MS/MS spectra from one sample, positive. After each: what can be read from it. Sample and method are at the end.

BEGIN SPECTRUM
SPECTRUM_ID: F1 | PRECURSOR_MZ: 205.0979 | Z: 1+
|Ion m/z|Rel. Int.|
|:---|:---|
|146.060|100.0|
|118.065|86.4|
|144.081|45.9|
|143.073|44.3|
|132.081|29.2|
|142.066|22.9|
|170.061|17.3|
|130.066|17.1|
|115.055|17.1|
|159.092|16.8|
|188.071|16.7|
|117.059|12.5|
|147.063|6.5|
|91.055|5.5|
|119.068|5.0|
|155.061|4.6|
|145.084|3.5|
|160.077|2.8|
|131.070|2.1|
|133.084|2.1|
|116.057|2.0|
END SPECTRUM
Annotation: C11H12N2O2, seen as [M+H]+. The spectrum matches Tryptophan, NC(Cc1c[nH]c2ccccc12)C(=O)O (MSI level 2). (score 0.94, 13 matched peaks). It comes off at 55 s.
Peak assignments: 188.071 C11H10NO2+ (loss of NH3); 170.061 C11H8NO+ (loss of H2O + NH3); 159.092 C10H11N2+ tryptophan immonium; 146.060 C9H8NO+ (loss of C2H5NO); 144.081 C10H10N+ (loss of CH3NO2); 143.073 C10H9N+•; 142.066 C10H8N+ (loss of CH5NO2); 132.081 C9H10N+ (*Cc1c[nH]c2ccccc12); 130.066 C9H8N+ indolylmethyl (quinolinium); 118.065 C8H8N+ (*c1c[nH]c2ccccc12); 115.055 C9H7+ (loss of C2H6N2O2); 91.055 C7H7+ (loss of C4H6N2O2)

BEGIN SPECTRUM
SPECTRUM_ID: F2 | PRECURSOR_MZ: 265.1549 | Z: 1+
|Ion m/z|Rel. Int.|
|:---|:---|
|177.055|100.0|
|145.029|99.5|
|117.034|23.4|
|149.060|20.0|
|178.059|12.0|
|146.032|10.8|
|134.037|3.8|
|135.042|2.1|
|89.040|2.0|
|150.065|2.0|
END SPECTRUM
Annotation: Neutral formula C14H20N2O3 ([M+H]+); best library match Feruloylputrescine, SMILES COc1cc(C=CC(=O)NCCCCN)ccc1O. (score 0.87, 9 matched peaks). It comes off at 63 s.
Peak assignments: 177.055 C10H9O3+ feruloyl acylium; 149.060 C9H9O2+ (*C=Cc1ccc(O)c(OC)c1); 145.029 C9H5O2+ (loss of C5H16N2O); 117.034 C8H5O+ (loss of C6H16N2O2); 89.040 C7H5+ (loss of C7H16N2O3)

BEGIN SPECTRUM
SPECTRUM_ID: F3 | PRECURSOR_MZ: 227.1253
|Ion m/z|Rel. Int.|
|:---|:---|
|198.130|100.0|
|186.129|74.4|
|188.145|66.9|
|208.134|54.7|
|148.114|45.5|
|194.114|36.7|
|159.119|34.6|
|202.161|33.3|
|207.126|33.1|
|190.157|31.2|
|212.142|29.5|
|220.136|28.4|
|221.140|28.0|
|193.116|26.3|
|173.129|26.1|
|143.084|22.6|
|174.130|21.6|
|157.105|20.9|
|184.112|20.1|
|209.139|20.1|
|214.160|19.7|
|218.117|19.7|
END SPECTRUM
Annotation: No annotation. It comes off at 73 s.

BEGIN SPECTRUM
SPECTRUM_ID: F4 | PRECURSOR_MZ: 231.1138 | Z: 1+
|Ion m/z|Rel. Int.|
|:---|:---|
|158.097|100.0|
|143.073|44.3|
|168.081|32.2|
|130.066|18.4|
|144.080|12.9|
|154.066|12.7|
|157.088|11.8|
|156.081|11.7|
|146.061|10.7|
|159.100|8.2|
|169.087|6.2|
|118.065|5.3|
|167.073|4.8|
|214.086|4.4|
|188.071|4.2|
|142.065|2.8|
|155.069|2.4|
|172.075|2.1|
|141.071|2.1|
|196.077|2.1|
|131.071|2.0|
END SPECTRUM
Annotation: C13H14N2O2, seen as [M+H]+. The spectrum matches Tetrahydroharman-3-carboxylic acid, CC1NC(C(=O)O)Cc2c1[nH]c1ccccc21 (MSI level 2). A positional isomer or stereoisomer could give the same spectrum. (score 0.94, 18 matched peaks). It comes off at 113 s.
Peak assignments: 214.086 C13H12NO2+ (loss of NH3); 196.077 C13H10NO+ (loss of H2O + NH3); 188.071 C11H10NO2+ (loss of C2H5N); 168.081 C12H10N+ (loss of CH5NO2); 158.097 C11H12N+ (loss of C2H3NO2); 156.081 C11H10N+ (loss of C2H5NO2); 154.066 C11H8N+ (loss of C2H7NO2); 146.061 C9H8NO+ (loss of C4H7NO); 143.073 C10H9N+•; 142.065 C10H8N+ (loss of C3H7NO2); 130.066 C9H8N+ indolylmethyl (quinolinium); 118.065 C8H8N+ (loss of C5H7NO2)

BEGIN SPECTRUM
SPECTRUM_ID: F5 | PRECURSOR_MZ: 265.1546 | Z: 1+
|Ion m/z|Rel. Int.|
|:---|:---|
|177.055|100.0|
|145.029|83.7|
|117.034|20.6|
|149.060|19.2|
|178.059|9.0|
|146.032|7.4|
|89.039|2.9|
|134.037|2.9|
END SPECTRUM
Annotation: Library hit: Feruloylputrescine; C14H20N2O3; [M+H]+; COc1cc(C=CC(=O)NCCCCN)ccc1O. It comes off at 115 s.
Peak assignments: 177.055 C10H9O3+ feruloyl acylium; 149.060 C9H9O2+ (*C=Cc1ccc(O)c(OC)c1); 145.029 C9H5O2+ (loss of C5H16N2O); 117.034 C8H5O+ (loss of C6H16N2O2); 89.039 C7H5+ (loss of C7H16N2O3)

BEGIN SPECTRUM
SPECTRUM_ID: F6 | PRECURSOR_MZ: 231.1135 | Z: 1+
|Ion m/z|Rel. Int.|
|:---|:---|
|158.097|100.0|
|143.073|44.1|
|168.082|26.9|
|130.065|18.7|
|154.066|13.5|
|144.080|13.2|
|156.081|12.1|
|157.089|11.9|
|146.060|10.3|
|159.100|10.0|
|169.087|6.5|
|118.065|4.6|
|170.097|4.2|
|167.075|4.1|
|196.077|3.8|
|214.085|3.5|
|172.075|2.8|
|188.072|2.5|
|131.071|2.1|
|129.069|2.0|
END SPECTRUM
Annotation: Neutral formula C13H14N2O2 ([M+H]+); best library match Tetrahydroharman-3-carboxylic acid, SMILES CC1NC(C(=O)O)Cc2c1[nH]c1ccccc21. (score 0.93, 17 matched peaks). It comes off at 159 s.
Peak assignments: 196.077 C13H10NO+ (loss of H2O + NH3); 188.072 C11H10NO2+ (loss of C2H5N); 170.097 C12H12N+ (loss of CH3NO2); 168.082 C12H10N+ (loss of CH5NO2); 158.097 C11H12N+ (loss of C2H3NO2); 157.089 C11H11N+•; 156.081 C11H10N+ (loss of C2H5NO2); 154.066 C11H8N+ (loss of C2H7NO2); 146.060 C9H8NO+ (loss of C4H7NO); 143.073 C10H9N+•; 130.065 C9H8N+ indolylmethyl (quinolinium); 118.065 C8H8N+ (loss of C5H7NO2)

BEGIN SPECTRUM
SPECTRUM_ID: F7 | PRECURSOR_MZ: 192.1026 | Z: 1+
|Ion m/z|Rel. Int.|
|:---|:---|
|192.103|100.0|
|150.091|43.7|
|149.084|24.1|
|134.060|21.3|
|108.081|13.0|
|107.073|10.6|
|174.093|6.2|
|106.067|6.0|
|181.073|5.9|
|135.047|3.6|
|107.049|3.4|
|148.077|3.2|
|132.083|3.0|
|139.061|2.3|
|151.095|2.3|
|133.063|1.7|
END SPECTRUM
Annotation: Composition C11H14NO2+; not identified further. Estimated probability 1.00. It comes off at 165 s.
Peak assignments: 192.103 C11H14NO2+ (precursor); 174.093 C11H12NO+ (loss of H2O); 150.091 C9H12NO+ (loss of C2H2O); 149.084 C9H11NO+•; 148.077 C9H10NO+ (loss of C2H4O); 134.060 C8H8NO+ (loss of C3H6O); 108.081 C7H10N+ (loss of C4H4O2); 107.073 C7H9N+•; 107.049 C7H7O+ (loss of C4H7NO)

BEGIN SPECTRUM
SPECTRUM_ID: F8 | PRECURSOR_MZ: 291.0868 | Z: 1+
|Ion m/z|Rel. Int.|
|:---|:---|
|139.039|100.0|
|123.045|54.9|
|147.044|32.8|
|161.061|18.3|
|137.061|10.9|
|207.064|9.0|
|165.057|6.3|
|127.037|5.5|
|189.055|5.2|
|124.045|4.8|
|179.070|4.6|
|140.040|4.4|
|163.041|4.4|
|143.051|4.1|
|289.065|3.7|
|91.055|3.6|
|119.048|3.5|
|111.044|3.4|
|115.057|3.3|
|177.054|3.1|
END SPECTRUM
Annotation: Neutral formula C15H14O6 ([M+H]+); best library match epicatechin, SMILES Oc1cc(O)c2c(c1)OC(c1ccc(O)c(O)c1)C(O)C2. The spectrum does not separate it from 3`,4,4`,5,7-Pentahydroxyflavan (Oc1cc(O)c2c(c1)OC(c1ccc(O)c(O)c1)CC2O). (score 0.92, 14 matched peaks). It comes off at 186 s.
Peak assignments: 189.055 C11H9O3+ (loss of C4H6O3); 177.054 C10H9O3+ (loss of C5H6O3); 161.061 C10H9O2+ (loss of C5H6O4); 147.044 C9H7O2+ (loss of C6H8O4); 139.039 C7H7O3+ (loss of C8H8O3); 123.045 C7H7O2+ (loss of C8H8O4); 111.044 C6H7O2+ (loss of C9H8O4)

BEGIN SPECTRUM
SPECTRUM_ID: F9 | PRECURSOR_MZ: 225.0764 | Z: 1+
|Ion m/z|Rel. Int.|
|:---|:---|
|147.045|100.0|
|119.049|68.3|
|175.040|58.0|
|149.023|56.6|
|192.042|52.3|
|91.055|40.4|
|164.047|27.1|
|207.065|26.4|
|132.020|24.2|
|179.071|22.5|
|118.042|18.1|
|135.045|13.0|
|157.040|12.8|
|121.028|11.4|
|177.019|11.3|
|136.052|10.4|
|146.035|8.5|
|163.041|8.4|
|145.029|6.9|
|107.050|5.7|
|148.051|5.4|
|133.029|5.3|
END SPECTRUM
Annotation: Level 2: Sinapic acid | C11H12O5 | [M+H]+ | COc1cc(C=CC(=O)O)cc(OC)c1O. It comes off at 187 s.
Peak assignments: 207.065 C11H11O4+ (loss of H2O); 192.042 C10H8O4+•; 179.071 C10H11O3+ (loss of CH2O2); 177.019 C9H5O4+ (loss of C2H8O); 175.040 C10H7O3+ (loss of CH6O2); 164.047 C9H8O3+•; 149.023 C8H5O3+ (loss of C3H8O2); 147.045 C9H7O2+ coumaroyl acylium; 145.029 C9H5O2+ (loss of C2H8O3); 135.045 C8H7O2+ (loss of C3H6O3); 121.028 C7H5O2+ (loss of C4H8O3); 119.049 C8H7O+ (loss of C3H6O4); 118.042 C8H6O+•; 107.050 C7H7O+ (loss of C4H6O4); 91.055 C7H7+ benzyl/tropylium

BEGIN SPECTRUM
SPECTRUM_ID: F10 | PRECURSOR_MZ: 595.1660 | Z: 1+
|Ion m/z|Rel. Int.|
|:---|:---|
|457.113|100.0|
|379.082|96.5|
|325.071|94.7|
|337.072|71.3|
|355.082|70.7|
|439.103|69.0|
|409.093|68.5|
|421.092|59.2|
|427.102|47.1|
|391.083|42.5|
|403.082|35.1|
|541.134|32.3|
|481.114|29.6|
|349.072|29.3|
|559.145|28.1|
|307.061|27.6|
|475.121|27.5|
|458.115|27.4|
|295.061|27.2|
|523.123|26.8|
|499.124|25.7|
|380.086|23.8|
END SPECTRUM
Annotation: [M+H]+, C27H30O15, c12oc(-c3ccc(O)cc3)cc(=O)c1c(O)c(C1OC(CO)C(O)C(O)C1O)c(O)c2C1OC(CO)C(O)C(O)C1O, Vicenin 2 [level 2] The spectrum does not separate it from 5,7-dihydroxy-3-(4-hydroxyphenyl)-6,8-bis[3,4,5-trihydroxy-6-(hydroxymethyl)oxan-2-yl]chromen-4-one (O=c1c(-c2ccc(O)cc2)coc2c(C3OC(CO)C(O)C(O)C3O)c(O)c(C3OC(CO)C(O)C(O)C3O)c(O)c12). It comes off at 200 s.
Peak assignments: 559.145 C27H27O13+ (loss of 2 H2O); 541.134 C27H25O12+ (loss of 3 H2O); 523.123 C27H23O11+ (loss of H8O4); 499.124 C25H23O11+ (loss of C2H8O4); 481.114 C25H21O10+ (loss of C2H10O5); 457.113 C23H21O10+ (loss of C4H10O5); 427.102 C22H19O9+ (loss of C5H12O6); 355.082 C19H15O7+; 337.072 C19H13O6+; 325.071 C18H13O6+; 307.061 C18H11O5+; 295.061 C17H11O5+

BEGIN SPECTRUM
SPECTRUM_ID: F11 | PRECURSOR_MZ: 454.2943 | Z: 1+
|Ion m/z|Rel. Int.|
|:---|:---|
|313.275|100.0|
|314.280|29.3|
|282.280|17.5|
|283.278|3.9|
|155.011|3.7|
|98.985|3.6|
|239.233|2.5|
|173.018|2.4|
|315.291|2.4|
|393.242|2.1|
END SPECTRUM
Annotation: Level 3: LPE 16:0 | C21H44NO7P | [M+H]+. Branching and the place of the chain on the backbone are not determined. It comes off at 418 s.
Peak assignments: 313.275 C19H37O3+ (loss of C2H8NO4P); 282.280 C18H36NO+ (loss of C3H9O6P)

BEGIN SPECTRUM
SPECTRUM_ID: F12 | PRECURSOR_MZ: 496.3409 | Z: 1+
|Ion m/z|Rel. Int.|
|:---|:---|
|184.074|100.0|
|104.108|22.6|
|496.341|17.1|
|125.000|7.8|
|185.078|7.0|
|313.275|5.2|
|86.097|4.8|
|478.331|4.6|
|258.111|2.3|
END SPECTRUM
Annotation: Fragments are those of a lysophosphatidylcholine. Mass fits LPC 16:0, C24H50NO7P, as [M+H]+. Branching and the place of the chain on the backbone are not determined. It comes off at 422 s.
Peak assignments: 496.341 C24H51NO7P+ (precursor); 478.331 C24H49NO6P+ (loss of H2O); 313.275 C19H37O3+ (loss of C5H14NO4P); 184.074 C5H15NO4P+; 125.000 C2H6O4P+; 104.108 C5H14NO+; 86.097 C5H12N+

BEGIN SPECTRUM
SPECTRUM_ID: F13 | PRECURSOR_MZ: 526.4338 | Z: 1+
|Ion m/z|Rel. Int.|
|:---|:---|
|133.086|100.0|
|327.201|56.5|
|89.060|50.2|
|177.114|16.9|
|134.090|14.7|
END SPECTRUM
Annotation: C27H60NO8+; most likely C27H56O8 as [M+NH4]+. No structure assigned. Estimated probability 0.97. It comes off at 489 s.
Possible structures for C27H56O8 [M+NH4]+ (probability): CCCCCCCCCCCCCOCCOCCOCCOCCOCCOCCOCCO: 0.19; CCCCCCCCCCCC(C)OCCOCCOCCOCCOCCOCCOCCO (in silico): 0.10; other: 0.71
Peak assignments: 327.201 C14H31O8+ (loss of C13H29N)

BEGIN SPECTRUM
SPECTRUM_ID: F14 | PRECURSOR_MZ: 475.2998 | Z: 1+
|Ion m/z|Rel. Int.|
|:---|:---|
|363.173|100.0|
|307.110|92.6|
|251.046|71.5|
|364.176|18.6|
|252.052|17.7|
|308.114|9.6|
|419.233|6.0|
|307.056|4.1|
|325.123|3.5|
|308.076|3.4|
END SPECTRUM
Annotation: C28H44O4P+; most likely C28H43O4P as [M+H]+. No structure assigned. Class: Organic phosphoric acids and derivatives. Estimated probability 0.90. It comes off at 504 s.
Possible structures for C28H43O4P [M+H]+ (probability): bis(2,4-ditert-butylphenyl) hydrogen phosphate, CC(C)(C)c1ccc(OP(=O)(O)Oc2ccc(C(C)(C)C)cc2C(C)(C)C)c(C(C)(C)C)c1: 0.30; bis(2,6-ditert-butylphenyl) hydrogen phosphate, CC(C)(C)c1cccc(C(C)(C)C)c1OP(=O)(O)Oc1c(C(C)(C)C)cccc1C(C)(C)C: 0.07; CC(C)(C)CC(C)(C)c1ccc(OP(=O)(O)Oc2ccc(C(C)(C)CC(C)(C)C)cc2)cc1: 0.04; bis(3,5-ditert-butylphenyl) hydrogen phosphate, CC(C)(C)c1cc(OP(=O)(O)Oc2cc(C(C)(C)C)cc(C(C)(C)C)c2)cc(C(C)(C)C)c1: 0.03; other: 0.56
Peak assignments: 363.173 C20H28O4P+ (loss of C8H16); 307.110 C16H20O4P+ (loss of C12H24)

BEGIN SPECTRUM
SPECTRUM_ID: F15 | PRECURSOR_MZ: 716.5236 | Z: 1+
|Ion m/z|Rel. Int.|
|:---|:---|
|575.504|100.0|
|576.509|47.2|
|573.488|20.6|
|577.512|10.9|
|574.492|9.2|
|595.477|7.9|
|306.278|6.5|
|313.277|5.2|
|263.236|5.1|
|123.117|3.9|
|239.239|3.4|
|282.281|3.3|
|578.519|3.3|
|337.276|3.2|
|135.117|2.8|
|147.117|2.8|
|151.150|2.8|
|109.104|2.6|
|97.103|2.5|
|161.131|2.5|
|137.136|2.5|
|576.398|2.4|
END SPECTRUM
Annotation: Level 3: PE 34:2 | C39H74NO8P | [M+H]+. Sum composition; the individual chains are not resolved. It comes off at 545 s.
Peak assignments: 575.504 C37H67O4+ (loss of C2H8NO4P); 573.488 C37H65O4+ (loss of C2H10NO4P)

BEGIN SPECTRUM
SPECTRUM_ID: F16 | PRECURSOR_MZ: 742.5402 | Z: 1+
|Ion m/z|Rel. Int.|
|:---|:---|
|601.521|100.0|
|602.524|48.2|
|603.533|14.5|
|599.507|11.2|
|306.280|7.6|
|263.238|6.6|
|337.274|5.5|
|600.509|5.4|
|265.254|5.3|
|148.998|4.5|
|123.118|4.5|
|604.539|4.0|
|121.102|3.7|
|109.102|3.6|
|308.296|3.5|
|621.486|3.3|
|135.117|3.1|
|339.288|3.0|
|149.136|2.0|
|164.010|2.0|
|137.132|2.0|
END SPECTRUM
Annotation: Level 3: PE 36:3 | C41H76NO8P | [M+H]+. It comes off at 561 s.
Peak assignments: 601.521 C39H69O4+ (loss of C2H8NO4P); 599.507 C39H67O4+ (loss of C2H10NO4P); 337.274 C21H37O3+; 306.280 C20H36NO+; 265.254 C18H33O+; 263.238 C18H31O+; 123.118 C9H15+

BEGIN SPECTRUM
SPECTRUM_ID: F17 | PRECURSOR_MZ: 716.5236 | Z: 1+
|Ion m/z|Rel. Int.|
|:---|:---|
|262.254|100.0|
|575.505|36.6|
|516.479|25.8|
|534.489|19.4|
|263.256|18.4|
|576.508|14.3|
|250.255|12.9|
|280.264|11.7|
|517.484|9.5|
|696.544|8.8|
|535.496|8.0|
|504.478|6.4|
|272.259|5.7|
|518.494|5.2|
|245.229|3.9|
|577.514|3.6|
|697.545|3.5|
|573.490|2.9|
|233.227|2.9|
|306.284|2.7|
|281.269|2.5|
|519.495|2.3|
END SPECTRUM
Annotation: Level 3: PE 34:2 | C39H74NO8P | [M+H]+. Only the total of carbons and double bonds is known. It comes off at 596 s.
Peak assignments: 575.505 C37H67O4+ (loss of C2H8NO4P); 534.489 C34H64NO3+ (loss of C5H11O5P); 518.494 C34H64NO2+ (loss of C5H11O6P); 516.479 C34H62NO2+; 504.478 C33H62NO2+; 280.264 C18H34NO+; 272.259 C16H34NO2+; 262.254 C18H32N+; 250.255 C17H32N+

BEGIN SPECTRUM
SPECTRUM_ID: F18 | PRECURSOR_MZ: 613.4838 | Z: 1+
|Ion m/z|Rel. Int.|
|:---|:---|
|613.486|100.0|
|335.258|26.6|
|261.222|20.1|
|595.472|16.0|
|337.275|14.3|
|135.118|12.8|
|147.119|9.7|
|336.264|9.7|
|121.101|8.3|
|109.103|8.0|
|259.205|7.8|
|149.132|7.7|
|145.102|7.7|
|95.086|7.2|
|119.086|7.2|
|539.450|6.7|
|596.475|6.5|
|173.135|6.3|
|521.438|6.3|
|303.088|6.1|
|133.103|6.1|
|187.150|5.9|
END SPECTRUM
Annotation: C39H65O5+; most likely C39H64O5 as [M+H]+. No structure assigned. Class: Glycerolipids. Estimated probability 0.93. It comes off at 610 s.
Peak assignments: 613.486 C39H65O5+ (precursor); 595.472 C39H63O4+ (loss of H2O); 539.450 C36H59O3+ (loss of C3H6O2); 521.438 C36H57O2+ (loss of C3H8O3); 337.275 C21H37O3+; 335.258 C21H35O3+; 261.222 C18H29O+; 149.132 C11H17+; 145.102 C11H13+; 135.118 C10H15+; 121.101 C9H13+; 119.086 C9H11+; 95.086 C7H11+

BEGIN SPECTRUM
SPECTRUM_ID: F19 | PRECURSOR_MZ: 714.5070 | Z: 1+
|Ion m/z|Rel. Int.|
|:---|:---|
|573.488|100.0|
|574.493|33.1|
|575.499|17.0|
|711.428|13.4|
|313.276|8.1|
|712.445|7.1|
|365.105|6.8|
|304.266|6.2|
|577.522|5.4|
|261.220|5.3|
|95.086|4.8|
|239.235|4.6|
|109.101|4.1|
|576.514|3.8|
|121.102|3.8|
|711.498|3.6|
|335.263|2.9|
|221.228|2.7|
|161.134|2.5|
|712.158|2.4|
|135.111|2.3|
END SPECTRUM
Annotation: phosphatidylethanolamine; PE 34:3; C39H72NO8P; [M+H]+. It comes off at 648 s.
Peak assignments: 577.522 C37H69O4+ (loss of C2H4NO4P); 573.488 C37H65O4+ (loss of C2H8NO4P); 313.276 C19H37O3+; 304.266 C20H34NO+; 109.101 C8H13+; 95.086 C7H11+

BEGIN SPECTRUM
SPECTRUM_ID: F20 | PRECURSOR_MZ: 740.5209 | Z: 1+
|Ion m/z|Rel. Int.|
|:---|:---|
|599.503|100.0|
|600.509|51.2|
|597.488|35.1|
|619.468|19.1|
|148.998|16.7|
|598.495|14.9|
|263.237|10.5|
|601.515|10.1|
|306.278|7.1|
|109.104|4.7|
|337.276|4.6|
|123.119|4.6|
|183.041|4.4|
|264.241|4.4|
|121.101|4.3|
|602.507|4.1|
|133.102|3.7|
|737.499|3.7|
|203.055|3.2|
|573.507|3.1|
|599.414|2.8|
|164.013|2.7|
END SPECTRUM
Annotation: Lipid: PE 36:4 (C41H74NO8P, [M+H]+). Only the total of carbons and double bonds is known. It comes off at 649 s.
Peak assignments: 599.503 C39H67O4+ (loss of C2H8NO4P); 598.495 C35H69NO4P+ (loss of C6H6O4); 337.276 C21H37O3+; 263.237 C18H31O+; 121.101 C9H13+

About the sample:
Source given for the study: food metagenome
Instrument: maXis
Method: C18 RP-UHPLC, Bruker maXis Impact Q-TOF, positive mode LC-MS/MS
Material: food and beverage
Extract: ethanol
Study: Global Foodomics dataset 3500
